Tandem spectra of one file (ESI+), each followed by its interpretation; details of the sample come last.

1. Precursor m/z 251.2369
strong (>30%): 251.237 [C17H31O+ precursor] 169.159 [C11H21O+ loss of C6H10] 109.101 [C8H13+] 95.086 [C7H11+] 81.070 [C6H9+] 67.055 [C5H7+]
medium (5-30%): 121.101 [C9H13+] 71.086 [C5H11+] 69.070 [C5H9+] 57.070 [C4H9+]
Interpretation: Composition C17H31O+; not identified further. Likely class: Organooxygen compounds. RT = 413 s

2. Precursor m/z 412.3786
strong (>30%): 412.379 [C25H50NO3+ precursor] 312.290 [C19H38NO2+] 255.232 [C16H31O2+]
medium (5-30%): 258.837 139.854 138.940 113.973 102.091 [C5H12NO+] 62.061 [C2H8NO+]
Interpretation: Ion C25H50NO3+, likely [M+H]+ of C25H49NO3; structure open. Likely class: Fatty Acyls. RT = 394 s.
Ranked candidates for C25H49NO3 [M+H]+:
- CCCCCCCCCCCCCC(=O)OCCN1C(C)(C)CC(O)CC1(C)C (in silico): 18%
- none of these: 82%

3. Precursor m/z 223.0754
strong (>30%): 223.076 [C15H11O2+ precursor] 195.081 [C14H11O+ loss of CO] 167.085 [C13H11+ loss of C2O2]
medium (5-30%): 178.078 165.071 [C13H9+ loss of C2H2O2] 111.080 109.101 95.085 81.070 67.055
Interpretation: Composition C15H11O2+; not identified further. RT = 380 s

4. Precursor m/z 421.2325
strong (>30%): 421.233 [C18H39NaO7P+ precursor] 321.144 [C12H27NaO6P+] 146.982 [C2H5NaO4P+]
medium (5-30%): 221.055 [C6H15NaO5P+] 203.044 [C6H13NaO4P+]
weak (<5%): 141.089 [C6H14NaO2+]
Interpretation: Ion C18H39NaO7P+, likely [M+Na]+ of C18H39O7P; structure open. Likely class: Organic phosphoric acids and derivatives. RT = 393 s.
Ranked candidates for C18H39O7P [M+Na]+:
- Tri(butoxyethyl)phosphate, CCCCOCCOP(=O)(OCCOCCCC)OCCOCCCC: 17%
- none of these: 83%

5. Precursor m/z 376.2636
strong (>30%): 376.263 [C26H34NO+ precursor] 159.117 [C12H15+] 119.085 [C9H11+] 86.060 [C4H8NO+]
medium (5-30%): 185.132 [C14H17+] 157.101 [C12H13+] 145.101 [C11H13+] 133.101 [C10H13+] 117.070 [C9H9+] 98.060 [C5H8NO+]
Interpretation: Tentative composition C26H34NO+. RT = 437 s

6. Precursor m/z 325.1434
strong (>30%): 251.107 [C17H15O2+ loss of C3H6O2] 251.070 [C16H11O3+ loss of C4H10O] 233.060 223.075 [C15H11O2+] 205.065 [C15H9O+] 195.080 [C14H11O+] 179.086 [C14H11+] 167.086 [C13H11+]
medium (5-30%): 178.078 129.070 [C10H9+]
Interpretation: Ion C20H21O4+, likely [M+H]+ of C20H20O4; structure open. RT = 384 s.
Ranked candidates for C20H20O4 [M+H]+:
- diethyl (E)-2,3-diphenylbut-2-enedioate, CCOC(=O)C(=C(C(=O)OCC)c1ccccc1)c1ccccc1: 34%
- none of these: 66%

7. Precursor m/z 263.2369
strong (>30%): 263.237 [C18H31O+ precursor] 245.226 [C18H29+ loss of H2O] 109.101 [C8H13+] 95.086 [C7H11+] 81.070 [C6H9+] 67.055 [C5H7+]
medium (5-30%): 161.132 [C12H17+] 133.101 [C10H13+] 123.117 [C9H15+] 121.101 [C9H13+]
Interpretation: Composition C18H31O+; not identified further. Likely class: Fatty Acyls. RT = 438 s

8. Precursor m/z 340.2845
strong (>30%): 340.284 [C20H38NO3+ precursor] 60.045 [C2H6NO+]
medium (5-30%): 298.275 [C18H36NO2+ loss of C2H2O] 280.264 [C18H34NO+ loss of C2H4O2] 142.158 [C9H20N+] 109.101 [C8H13+] 97.101 [C7H13+] 95.085 [C7H11+] 83.086 [C6H11+] 69.070 [C5H9+]
Interpretation: Ion C20H38NO3+, likely [M+H]+ of C20H37NO3; structure open. Likely class: Fatty Acyls. RT = 436 s

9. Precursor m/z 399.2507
strong (>30%): 299.162 [C12H28O6P+ (*OP(=O)(OCCOCCCC)OCCOCCCC)] 199.073 [C6H16O5P+] 101.096 [C6H13O+ (*CCOCCCC)] 83.086 [C6H11+] 57.070 [C4H9+ (*CCCC)] 55.055 [C4H7+]
medium (5-30%): 143.010 [C2H8O5P+] 125.000 [C2H6O4P+] 98.984 [H4O4P+] 59.050 [C3H7O+]
Interpretation: Tri(butoxyethyl)phosphate, CCCCOCCOP(=O)(OCCOCCCC)OCCOCCCC; C18H39O7P, [M+H]+. No standard was run. Likely class: Organic phosphoric acids and derivatives. RT = 395 s.
Ranked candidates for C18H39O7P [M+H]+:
- Tri(butoxyethyl)phosphate, CCCCOCCOP(=O)(OCCOCCCC)OCCOCCCC: 97%
- none of these: 3%

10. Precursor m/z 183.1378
strong (>30%): 183.138 [C11H19O2+ precursor] 71.013 [C3H3O2+]
medium (5-30%): 127.075 [C7H11O2+ loss of C4H8] 113.060 [C6H9O2+ loss of C5H10] 99.044 [C5H7O2+ loss of C6H12] 95.085 [C7H11+ loss of C4H8O2] 81.070 [C6H9+] 68.997 [C3HO2+] 57.070 [C4H9+] 55.055 [C4H7+]
Interpretation: Ion C11H19O2+, likely [M+H]+ of C11H18O2; structure open. RT = 413 s.
Ranked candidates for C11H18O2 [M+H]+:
- 2-hexyl-2,3-dihydropyran-4-one, CCCCCCC1CC(=O)C=CO1: 18%
- 4-hexyl-3-hydroxycyclopent-2-en-1-one, CCCCCCC1CC(=O)C=C1O: 4%
- 3-methyl-2-pentyl-2,3-dihydropyran-4-one, CCCCCC1OC=CC(=O)C1C: 4%
- 2-methyl-2-pentyl-3H-pyran-4-one, CCCCCC1(C)CC(=O)C=CO1: 4%
- none of these: 70%

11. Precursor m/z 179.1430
strong (>30%): 179.143 [C12H19O+ precursor] 119.086 [C9H11+ loss of C3H8O] 95.085 [C7H11+ loss of C5H8O] 93.070 [C7H9+ loss of C5H10O] 81.070 [C6H9+ loss of C6H10O] 79.054 [C6H7+] 67.055 [C5H7+]
medium (5-30%): 161.132 [C12H17+ loss of H2O] 91.054 [C7H7+ loss of C5H12O] 83.049 [C5H7O+ loss of C7H12]
Interpretation: Composition C12H19O+; not identified further. RT = 391 s

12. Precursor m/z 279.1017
strong (>30%): 251.070 [C16H11O3+ loss of C2H4] 223.075 [C15H11O2+ loss of C3H4O] 195.080 [C14H11O+ loss of C4H4O2] 167.086 [C13H11+] 109.101 95.086 81.070 [C6H9+] 67.055 [C5H7+]
medium (5-30%): 123.117 121.101
Interpretation: Tentative composition C18H15O3+. RT = 380 s

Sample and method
Source given for the study: environmental samples
Acquired on: Q Exactive
Method: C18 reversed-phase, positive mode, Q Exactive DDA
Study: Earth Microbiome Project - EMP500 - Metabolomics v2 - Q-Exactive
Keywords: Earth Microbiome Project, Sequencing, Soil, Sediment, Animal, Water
